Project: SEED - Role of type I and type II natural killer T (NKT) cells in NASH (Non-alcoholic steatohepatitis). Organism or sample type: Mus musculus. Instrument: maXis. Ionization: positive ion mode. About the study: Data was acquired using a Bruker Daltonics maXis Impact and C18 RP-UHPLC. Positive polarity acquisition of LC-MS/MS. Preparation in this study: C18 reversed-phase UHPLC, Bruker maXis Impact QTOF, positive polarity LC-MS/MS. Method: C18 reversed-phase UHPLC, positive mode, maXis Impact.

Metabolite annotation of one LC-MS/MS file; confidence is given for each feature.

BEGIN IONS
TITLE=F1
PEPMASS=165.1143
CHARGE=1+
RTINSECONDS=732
163.0974 7
148.0886 15
125.0886 6
125.0736 5
124.0876 89 C6H10N3+
118.9673 4
108.0641 7
107.0605 100 C6H7N2+
83.0613 4 C4H7N2+
66.0352 12
END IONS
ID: Ion formula C8H13N4+; adduct and structure open. (p = 1.00)

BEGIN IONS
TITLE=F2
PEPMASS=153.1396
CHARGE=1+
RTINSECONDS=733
153.1387 100 precursor
125.1074 11 C7H13N2+
112.0976 4
111.0912 4 C6H11N2+
96.0794 5
END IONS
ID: Ion formula C9H17N2+; adduct and structure open. (p = 0.92)
